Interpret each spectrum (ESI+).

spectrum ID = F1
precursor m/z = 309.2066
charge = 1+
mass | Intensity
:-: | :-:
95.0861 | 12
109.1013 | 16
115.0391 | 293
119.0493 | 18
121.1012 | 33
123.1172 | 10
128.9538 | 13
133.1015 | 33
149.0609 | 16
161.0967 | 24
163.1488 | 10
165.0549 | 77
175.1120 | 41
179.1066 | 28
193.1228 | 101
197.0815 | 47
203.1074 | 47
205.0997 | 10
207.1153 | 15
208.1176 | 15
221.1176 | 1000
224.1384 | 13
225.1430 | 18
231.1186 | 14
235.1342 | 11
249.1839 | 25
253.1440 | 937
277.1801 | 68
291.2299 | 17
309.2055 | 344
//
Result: C18H29O4+; most likely C18H28O4 as [M+H]+. No structure assigned. RT = 656 s.
Peak formulas, by exact mass: m/z 309.2055 C18H29O4+ precursor; m/z 277.1801 C17H25O3+ loss of CH4O; m/z 253.1440 C14H21O4+ loss of C4H8; m/z 221.1176 C13H17O3+ loss of C5H12O; m/z 197.0815 C10H13O4+; m/z 193.1228 C12H17O2+; m/z 175.1120 C12H15O+; m/z 165.0549 C9H9O3+; m/z 115.0391 C5H7O3+

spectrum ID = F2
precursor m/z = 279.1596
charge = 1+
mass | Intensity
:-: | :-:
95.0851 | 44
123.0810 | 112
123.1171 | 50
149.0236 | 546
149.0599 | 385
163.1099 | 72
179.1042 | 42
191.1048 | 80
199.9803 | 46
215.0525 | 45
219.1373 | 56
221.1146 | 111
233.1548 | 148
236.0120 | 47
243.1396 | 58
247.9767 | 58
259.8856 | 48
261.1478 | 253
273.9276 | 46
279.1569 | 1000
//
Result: The ion is C16H23O4+. RT = 279 s.
Peak formulas, by exact mass: m/z 279.1569 C16H23O4+ precursor; m/z 261.1478 C16H21O3+ loss of H2O; m/z 233.1548 C15H21O2+ loss of CH2O2; m/z 149.0599 C9H9O2+; m/z 149.0236 C8H5O3+; m/z 123.1171 C9H15+; m/z 123.0810 C8H11O+; m/z 95.0851 C7H11+

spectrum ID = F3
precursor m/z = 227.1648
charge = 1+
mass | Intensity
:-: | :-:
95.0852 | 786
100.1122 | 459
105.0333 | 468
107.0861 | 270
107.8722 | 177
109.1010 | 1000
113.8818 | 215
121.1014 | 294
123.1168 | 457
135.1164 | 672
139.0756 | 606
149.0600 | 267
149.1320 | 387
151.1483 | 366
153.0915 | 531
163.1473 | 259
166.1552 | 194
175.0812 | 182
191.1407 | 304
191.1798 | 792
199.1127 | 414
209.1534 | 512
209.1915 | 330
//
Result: C13H23O3+; most likely C13H22O3 as [M+H]+. No structure assigned. RT = 576 s.
Peak formulas, by exact mass: m/z 209.1534 C13H21O2+ loss of H2O; m/z 153.0915 C9H13O2+ loss of C4H10O; m/z 151.1483 C11H19+ loss of C2H4O3; m/z 149.1320 C11H17+ loss of C2H6O3; m/z 139.0756 C8H11O2+ loss of C5H12O; m/z 135.1164 C10H15+ loss of C3H8O3; m/z 123.1168 C9H15+; m/z 121.1014 C9H13+; m/z 109.1010 C8H13+; m/z 107.0861 C8H11+; m/z 105.0333 C7H5O+; m/z 95.0852 C7H11+

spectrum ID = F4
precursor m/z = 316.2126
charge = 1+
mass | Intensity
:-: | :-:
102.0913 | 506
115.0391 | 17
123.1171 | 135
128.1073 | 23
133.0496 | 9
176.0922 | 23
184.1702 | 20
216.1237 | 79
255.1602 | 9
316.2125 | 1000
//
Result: C16H30NO5+; most likely C16H29NO5 as [M+H]+. No structure assigned. RT = 282 s.
Peak formulas, by exact mass: m/z 316.2125 C16H30NO5+ precursor; m/z 216.1237 C10H18NO4+; m/z 176.0922 C7H14NO4+; m/z 128.1073 C7H14NO+; m/z 123.1171 C9H15+; m/z 102.0913 C5H12NO+
Ranked candidates for C16H29NO5 [M+H]+: COC(=O)CCC(=O)OCCN1C(C)(C)CC(O)CC1(C)C: 0.11; CC1(C)CC(OC(=O)CCCC(=O)O)CC(C)(C)N1CCO (in silico): 0.03; COC(=O)CCC(=O)OC1CC(C)(C)N(CCO)C(C)(C)C1 (in silico): 0.03; other: 0.83

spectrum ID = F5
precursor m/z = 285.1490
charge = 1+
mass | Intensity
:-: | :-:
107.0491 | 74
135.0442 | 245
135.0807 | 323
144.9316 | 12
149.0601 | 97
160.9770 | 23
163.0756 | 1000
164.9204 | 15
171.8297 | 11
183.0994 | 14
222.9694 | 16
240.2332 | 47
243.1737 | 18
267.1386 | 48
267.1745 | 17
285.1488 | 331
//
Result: The ion is C18H21O3+. RT = 635 s.
Peak formulas, by exact mass: m/z 285.1488 C18H21O3+ precursor; m/z 267.1386 C18H19O2+ loss of H2O; m/z 163.0756 C10H11O2+; m/z 149.0601 C9H9O2+; m/z 135.0807 C9H11O+; m/z 135.0442 C8H7O2+; m/z 107.0491 C7H7O+

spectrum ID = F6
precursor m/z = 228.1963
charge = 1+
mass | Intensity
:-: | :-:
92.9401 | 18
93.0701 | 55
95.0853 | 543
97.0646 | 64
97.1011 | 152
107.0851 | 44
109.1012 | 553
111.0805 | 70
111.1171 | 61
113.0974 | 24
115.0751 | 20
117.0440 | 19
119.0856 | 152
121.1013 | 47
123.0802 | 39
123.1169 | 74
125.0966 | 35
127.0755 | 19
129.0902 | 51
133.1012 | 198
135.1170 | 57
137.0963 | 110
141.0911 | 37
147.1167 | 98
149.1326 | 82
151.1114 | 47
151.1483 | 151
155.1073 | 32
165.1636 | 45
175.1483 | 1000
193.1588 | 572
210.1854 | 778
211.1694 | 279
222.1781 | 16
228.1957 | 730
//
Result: The ion is C13H26NO2+. RT = 328 s.
Peak formulas, by exact mass: m/z 228.1957 C13H26NO2+ precursor; m/z 211.1694 C13H23O2+ loss of NH3; m/z 210.1854 C13H24NO+ loss of H2O; m/z 193.1588 C13H21O+ loss of H2O + NH3; m/z 175.1483 C13H19+ loss of 2 H2O + NH3; m/z 165.1636 C12H21+ loss of CH5NO2; m/z 151.1483 C11H19+ loss of C2H7NO2; m/z 151.1114 C10H15O+ loss of C3H11NO; m/z 149.1326 C11H17+ loss of C2H9NO2; m/z 147.1167 C11H15+ loss of C2H11NO2; m/z 135.1170 C10H15+ loss of C3H11NO2; m/z 133.1012 C10H13+ loss of C3H13NO2; m/z 129.0902 C7H13O2+ loss of C6H13N; m/z 123.1169 C9H15+; m/z 121.1013 C9H13+; m/z 119.0856 C9H11+; m/z 111.1171 C8H15+; m/z 111.0805 C7H11O+; m/z 109.1012 C8H13+; m/z 107.0851 C8H11+; m/z 97.1011 C7H13+; m/z 97.0646 C6H9O+; m/z 95.0853 C7H11+; m/z 93.0701 C7H9+

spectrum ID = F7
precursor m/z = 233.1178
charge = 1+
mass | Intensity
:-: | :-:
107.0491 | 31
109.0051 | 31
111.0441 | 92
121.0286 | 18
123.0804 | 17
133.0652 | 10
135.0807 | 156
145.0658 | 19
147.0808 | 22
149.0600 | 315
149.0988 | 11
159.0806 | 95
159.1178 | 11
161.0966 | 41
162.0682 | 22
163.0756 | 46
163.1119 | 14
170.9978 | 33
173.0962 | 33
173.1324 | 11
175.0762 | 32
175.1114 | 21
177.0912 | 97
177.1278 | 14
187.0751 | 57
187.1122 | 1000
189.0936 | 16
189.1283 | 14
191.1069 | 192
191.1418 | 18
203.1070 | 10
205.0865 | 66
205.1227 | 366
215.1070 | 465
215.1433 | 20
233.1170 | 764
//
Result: C14H17O3+; most likely C14H16O3 as [M+H]+. No structure assigned. RT = 323 s.
Peak formulas, by exact mass: m/z 233.1170 C14H17O3+ precursor; m/z 215.1070 C14H15O2+ loss of H2O; m/z 205.1227 C13H17O2+ loss of CO; m/z 205.0865 C12H13O3+ loss of C2H4; m/z 191.1069 C12H15O2+ loss of C2H2O; m/z 187.1122 C13H15O+ loss of CH2O2; m/z 187.0751 C12H11O2+ loss of C2H6O; m/z 177.0912 C11H13O2+ loss of C3H4O; m/z 163.0756 C10H11O2+ loss of C4H6O; m/z 161.0966 C11H13O+ loss of C3H4O2; m/z 159.0806 C11H11O+ loss of C3H6O2; m/z 149.0600 C9H9O2+ loss of C5H8O; m/z 135.0807 C9H11O+ loss of C5H6O2; m/z 111.0441 C6H7O2+

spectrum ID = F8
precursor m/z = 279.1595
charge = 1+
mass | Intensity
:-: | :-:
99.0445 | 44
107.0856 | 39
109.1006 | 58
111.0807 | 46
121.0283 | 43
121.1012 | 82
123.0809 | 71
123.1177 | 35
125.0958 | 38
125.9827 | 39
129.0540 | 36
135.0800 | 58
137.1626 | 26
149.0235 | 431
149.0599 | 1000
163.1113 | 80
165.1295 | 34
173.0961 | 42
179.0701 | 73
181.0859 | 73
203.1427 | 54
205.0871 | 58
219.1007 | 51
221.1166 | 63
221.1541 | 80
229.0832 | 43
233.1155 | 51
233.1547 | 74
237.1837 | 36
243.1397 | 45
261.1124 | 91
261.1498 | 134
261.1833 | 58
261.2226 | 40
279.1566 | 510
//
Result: The ion is C16H23O4+. RT = 337 s.
Peak formulas, by exact mass: m/z 279.1566 C16H23O4+ precursor; m/z 261.1498 C16H21O3+ loss of H2O; m/z 233.1547 C15H21O2+ loss of CH2O2; m/z 221.1541 C14H21O2+ loss of C2H2O2; m/z 221.1166 C13H17O3+ loss of C3H6O; m/z 205.0871 C12H13O3+ loss of C4H10O; m/z 203.1427 C14H19O+ loss of C2H4O3; m/z 181.0859 C10H13O3+ loss of C6H10O; m/z 179.0701 C10H11O3+; m/z 173.0961 C12H13O+; m/z 163.1113 C11H15O+; m/z 149.0599 C9H9O2+; m/z 149.0235 C8H5O3+; m/z 135.0800 C9H11O+; m/z 123.0809 C8H11O+; m/z 121.1012 C9H13+; m/z 121.0283 C7H5O2+; m/z 111.0807 C7H11O+; m/z 109.1006 C8H13+; m/z 99.0445 C5H7O2+

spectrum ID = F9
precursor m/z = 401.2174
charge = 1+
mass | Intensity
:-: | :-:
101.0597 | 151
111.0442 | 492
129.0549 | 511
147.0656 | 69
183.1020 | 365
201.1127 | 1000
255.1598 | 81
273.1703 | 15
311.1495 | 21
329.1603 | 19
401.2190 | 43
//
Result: The ion is C20H33O8+. RT = 422 s.
Peak formulas, by exact mass: m/z 401.2190 C20H33O8+ precursor; m/z 255.1598 C14H23O4+; m/z 201.1127 C10H17O4+; m/z 183.1020 C10H15O3+; m/z 147.0656 C6H11O4+; m/z 129.0549 C6H9O3+; m/z 111.0442 C6H7O2+; m/z 101.0597 C5H9O2+

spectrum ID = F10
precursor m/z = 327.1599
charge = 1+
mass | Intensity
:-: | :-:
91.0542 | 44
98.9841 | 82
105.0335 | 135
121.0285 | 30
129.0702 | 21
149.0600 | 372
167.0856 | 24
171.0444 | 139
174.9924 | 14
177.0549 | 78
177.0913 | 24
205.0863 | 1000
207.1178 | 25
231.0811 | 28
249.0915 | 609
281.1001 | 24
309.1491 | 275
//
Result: The ion is C20H23O4+. RT = 570 s.
Peak formulas, by exact mass: m/z 309.1491 C20H21O3+ loss of H2O; m/z 249.0915 C17H13O2+ loss of C3H10O2; m/z 205.0863 C12H13O3+; m/z 177.0549 C10H9O3+; m/z 171.0444 C11H7O2+; m/z 149.0600 C9H9O2+; m/z 105.0335 C7H5O+; m/z 91.0542 C7H7+

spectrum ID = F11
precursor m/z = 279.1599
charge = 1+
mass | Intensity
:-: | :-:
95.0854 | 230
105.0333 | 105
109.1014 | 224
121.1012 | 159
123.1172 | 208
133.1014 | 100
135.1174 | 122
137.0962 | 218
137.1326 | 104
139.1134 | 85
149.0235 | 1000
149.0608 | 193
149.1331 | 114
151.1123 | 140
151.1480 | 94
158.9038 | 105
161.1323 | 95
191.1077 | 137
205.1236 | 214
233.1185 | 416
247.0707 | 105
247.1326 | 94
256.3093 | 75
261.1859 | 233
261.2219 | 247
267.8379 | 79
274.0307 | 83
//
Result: C16H23O4+; most likely C16H22O4 as [M+H]+. No structure assigned. RT = 569 s.
Peak formulas, by exact mass: m/z 247.1326 C15H19O3+ loss of CH4O; m/z 233.1185 C14H17O3+ loss of C2H6O; m/z 205.1236 C13H17O2+ loss of C3H6O2; m/z 191.1077 C12H15O2+ loss of C4H8O2; m/z 161.1323 C12H17+; m/z 151.1480 C11H19+; m/z 151.1123 C10H15O+; m/z 149.1331 C11H17+; m/z 149.0608 C9H9O2+; m/z 149.0235 C8H5O3+; m/z 137.1326 C10H17+; m/z 137.0962 C9H13O+; m/z 135.1174 C10H15+; m/z 133.1014 C10H13+; m/z 123.1172 C9H15+; m/z 121.1012 C9H13+; m/z 109.1014 C8H13+; m/z 105.0333 C7H5O+; m/z 95.0854 C7H11+

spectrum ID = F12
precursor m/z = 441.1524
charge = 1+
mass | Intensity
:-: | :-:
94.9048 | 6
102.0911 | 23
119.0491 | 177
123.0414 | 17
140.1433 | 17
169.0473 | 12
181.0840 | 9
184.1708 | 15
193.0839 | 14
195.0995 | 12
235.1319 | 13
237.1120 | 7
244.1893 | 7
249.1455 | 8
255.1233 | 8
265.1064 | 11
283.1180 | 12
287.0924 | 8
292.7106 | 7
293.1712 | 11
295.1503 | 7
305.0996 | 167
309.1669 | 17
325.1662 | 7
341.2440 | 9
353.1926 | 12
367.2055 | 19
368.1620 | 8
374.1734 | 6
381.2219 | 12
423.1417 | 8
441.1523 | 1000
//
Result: C22H26NaO8+; most likely C22H26O8 as [M+Na]+. No structure assigned. RT = 347 s.
Peak formulas, by exact mass: m/z 441.1523 C22H26NaO8+ precursor; m/z 423.1417 C22H24NaO7+ loss of H2O; m/z 305.0996 C14H18NaO6+; m/z 287.0924 C16H15O5+; m/z 283.1180 C14H19O6+; m/z 265.1064 C14H17O5+; m/z 255.1233 C13H19O5+; m/z 237.1120 C13H17O4+; m/z 235.1319 C12H20NaO3+; m/z 195.0995 C9H16NaO3+; m/z 193.0839 C9H14NaO3+; m/z 181.0840 C8H14NaO3+; m/z 169.0473 C6H10NaO4+; m/z 123.0414 C5H8NaO2+; m/z 119.0491 C8H7O+
Ranked candidates for C22H26O8 [M+Na]+: Cc1ccc(C(=O)OCC(O)C(O)C(O)C(O)COC(=O)c2ccc(C)cc2)cc1 (in silico): 0.13; O=C(Cc1ccccc1)OCC(O)C(O)C(O)C(O)COC(=O)Cc1ccccc1: 0.03; other: 0.84

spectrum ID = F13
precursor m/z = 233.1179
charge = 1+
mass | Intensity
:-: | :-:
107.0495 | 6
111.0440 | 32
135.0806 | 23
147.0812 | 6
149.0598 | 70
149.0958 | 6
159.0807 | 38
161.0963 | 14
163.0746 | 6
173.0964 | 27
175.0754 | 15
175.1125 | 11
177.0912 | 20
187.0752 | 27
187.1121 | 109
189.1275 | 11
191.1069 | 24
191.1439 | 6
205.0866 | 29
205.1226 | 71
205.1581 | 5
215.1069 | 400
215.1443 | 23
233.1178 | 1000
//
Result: The ion is C14H17O3+. RT = 396 s.
Peak formulas, by exact mass: m/z 233.1178 C14H17O3+ precursor; m/z 215.1069 C14H15O2+ loss of H2O; m/z 205.1226 C13H17O2+ loss of CO; m/z 205.0866 C12H13O3+ loss of C2H4; m/z 191.1069 C12H15O2+ loss of C2H2O; m/z 187.1121 C13H15O+ loss of CH2O2; m/z 187.0752 C12H11O2+ loss of C2H6O; m/z 177.0912 C11H13O2+ loss of C3H4O; m/z 173.0964 C12H13O+ loss of C2H4O2; m/z 159.0807 C11H11O+ loss of C3H6O2; m/z 149.0598 C9H9O2+ loss of C5H8O; m/z 135.0806 C9H11O+ loss of C5H6O2; m/z 111.0440 C6H7O2+

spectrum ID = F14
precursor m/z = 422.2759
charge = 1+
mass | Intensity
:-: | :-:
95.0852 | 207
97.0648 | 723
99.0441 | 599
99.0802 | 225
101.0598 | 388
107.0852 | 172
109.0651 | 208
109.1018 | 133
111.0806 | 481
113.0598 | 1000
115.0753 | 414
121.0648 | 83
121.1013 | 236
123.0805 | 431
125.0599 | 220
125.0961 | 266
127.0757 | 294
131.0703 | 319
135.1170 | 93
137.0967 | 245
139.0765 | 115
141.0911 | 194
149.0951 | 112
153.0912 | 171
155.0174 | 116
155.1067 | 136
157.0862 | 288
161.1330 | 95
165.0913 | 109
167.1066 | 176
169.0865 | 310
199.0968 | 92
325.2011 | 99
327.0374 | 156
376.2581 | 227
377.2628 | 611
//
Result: C20H40NO8+; most likely C20H36O8 as [M+NH4]+. No structure assigned. RT = 187 s.
Peak formulas, by exact mass: m/z 325.2011 C18H29O5+ loss of C2H11NO3; m/z 199.0968 C10H15O4+; m/z 169.0865 C9H13O3+; m/z 167.1066 C10H15O2+; m/z 165.0913 C10H13O2+; m/z 161.1330 C12H17+; m/z 157.0862 C8H13O3+; m/z 155.1067 C9H15O2+; m/z 153.0912 C9H13O2+; m/z 141.0911 C8H13O2+; m/z 139.0765 C8H11O2+; m/z 137.0967 C9H13O+; m/z 135.1170 C10H15+; m/z 131.0703 C6H11O3+; m/z 127.0757 C7H11O2+; m/z 125.0961 C8H13O+; m/z 125.0599 C7H9O2+; m/z 123.0805 C8H11O+; m/z 121.1013 C9H13+; m/z 121.0648 C8H9O+; m/z 115.0753 C6H11O2+; m/z 113.0598 C6H9O2+; m/z 111.0806 C7H11O+; m/z 109.1018 C8H13+; m/z 109.0651 C7H9O+; m/z 107.0852 C8H11+; m/z 101.0598 C5H9O2+; m/z 99.0802 C6H11O+; m/z 99.0441 C5H7O2+; m/z 97.0648 C6H9O+; m/z 95.0852 C7H11+

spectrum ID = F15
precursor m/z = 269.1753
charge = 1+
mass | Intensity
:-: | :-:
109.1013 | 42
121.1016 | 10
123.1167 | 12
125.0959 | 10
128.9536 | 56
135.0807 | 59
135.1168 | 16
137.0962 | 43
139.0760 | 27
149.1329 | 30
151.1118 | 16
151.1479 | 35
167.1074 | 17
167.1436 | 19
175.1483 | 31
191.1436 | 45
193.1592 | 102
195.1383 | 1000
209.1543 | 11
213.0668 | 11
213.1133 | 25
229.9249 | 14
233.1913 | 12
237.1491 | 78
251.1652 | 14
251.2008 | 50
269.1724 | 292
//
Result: C15H25O4+; most likely C15H24O4 as [M+H]+. No structure assigned. RT = 518 s.
Peak formulas, by exact mass: m/z 269.1724 C15H25O4+ precursor; m/z 237.1491 C14H21O3+ loss of CH4O; m/z 195.1383 C12H19O2+ loss of C3H6O2; m/z 193.1592 C13H21O+ loss of C2H4O3; m/z 191.1436 C13H19O+ loss of C2H6O3; m/z 137.0962 C9H13O+; m/z 135.0807 C9H11O+; m/z 109.1013 C8H13+

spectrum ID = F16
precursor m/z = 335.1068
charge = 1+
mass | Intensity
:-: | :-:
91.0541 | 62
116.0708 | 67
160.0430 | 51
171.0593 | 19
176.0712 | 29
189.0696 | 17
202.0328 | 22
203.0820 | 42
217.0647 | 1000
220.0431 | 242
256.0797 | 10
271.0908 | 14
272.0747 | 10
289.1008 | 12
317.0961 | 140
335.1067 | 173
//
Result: [M+H]+, C16H18N2O4S, CC1(C)SC2C(N=C(O)Cc3ccccc3)C(=O)N2C1C(=O)O, Penicillin G [level 2]. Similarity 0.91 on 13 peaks. RT = 159 s.
Peak formulas, by exact mass: m/z 335.1067 C16H19N2O4S+ precursor; m/z 317.0961 C16H17N2O3S+ loss of H2O; m/z 289.1008 C15H17N2O2S+ loss of CH2O2; m/z 272.0747 C15H14NO2S+ loss of CH5NO2; m/z 271.0908 C15H15N2OS+ loss of CH2O2 + H2O; m/z 256.0797 C15H14NOS+ loss of CH5NO3; m/z 220.0431 C11H10NO2S+; m/z 217.0647 C8H13N2O3S+; m/z 203.0820 C11H11N2O2+; m/z 176.0712 C10H10NO2+; m/z 171.0593 C7H11N2OS+; m/z 160.0430 C6H10NO2S+; m/z 116.0708 C5H10NO2+; m/z 91.0541 C7H7+ benzyl/tropylium

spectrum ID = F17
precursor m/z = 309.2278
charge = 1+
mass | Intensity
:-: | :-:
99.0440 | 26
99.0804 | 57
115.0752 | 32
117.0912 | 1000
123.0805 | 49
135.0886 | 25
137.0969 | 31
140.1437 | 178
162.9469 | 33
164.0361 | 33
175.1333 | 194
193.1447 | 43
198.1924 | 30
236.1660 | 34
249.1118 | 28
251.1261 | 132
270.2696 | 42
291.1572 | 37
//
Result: C15H33O6+; most likely C15H32O6 as [M+H]+. No structure assigned. RT = 272 s.
Peak formulas, by exact mass: m/z 193.1447 C9H21O4+; m/z 175.1333 C9H19O3+; m/z 123.0805 C8H11O+; m/z 117.0912 C6H13O2+; m/z 99.0804 C6H11O+
Ranked candidates for C15H32O6 [M+H]+: PPG (5), CC(O)COC(C)COC(C)COC(C)COC(C)CO: 0.26; OCCCOCCCOCCCOCCCOCCCO: 0.06; CC(O)COCC(C)OC(C)COCC(C)OC(C)CO: 0.05; COC(C)COCC(C)OCCOC(C)COCC(C)O: 0.03; other: 0.60

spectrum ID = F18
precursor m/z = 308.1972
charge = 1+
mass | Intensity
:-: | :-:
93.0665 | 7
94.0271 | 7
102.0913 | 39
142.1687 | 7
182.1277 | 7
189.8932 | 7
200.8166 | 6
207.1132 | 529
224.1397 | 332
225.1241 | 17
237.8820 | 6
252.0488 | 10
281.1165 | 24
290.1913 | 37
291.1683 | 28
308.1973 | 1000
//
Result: C16H26N3O3+; most likely C16H25N3O3 as [M+H]+. No structure assigned. RT = 600 s.
Peak formulas, by exact mass: m/z 308.1973 C16H26N3O3+ precursor; m/z 224.1397 C11H18N3O2+ loss of C5H8O; m/z 207.1132 C11H15N2O2+; m/z 102.0913 C5H12NO+

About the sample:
Organism: Homo sapiens
Mass spectrometer: LTQ Orbitrap Velos
Treatment: mock infection (no virus)
Time: 24 h
Method: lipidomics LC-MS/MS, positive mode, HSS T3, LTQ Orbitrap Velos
Material: primary lung fibroblasts
Dataset: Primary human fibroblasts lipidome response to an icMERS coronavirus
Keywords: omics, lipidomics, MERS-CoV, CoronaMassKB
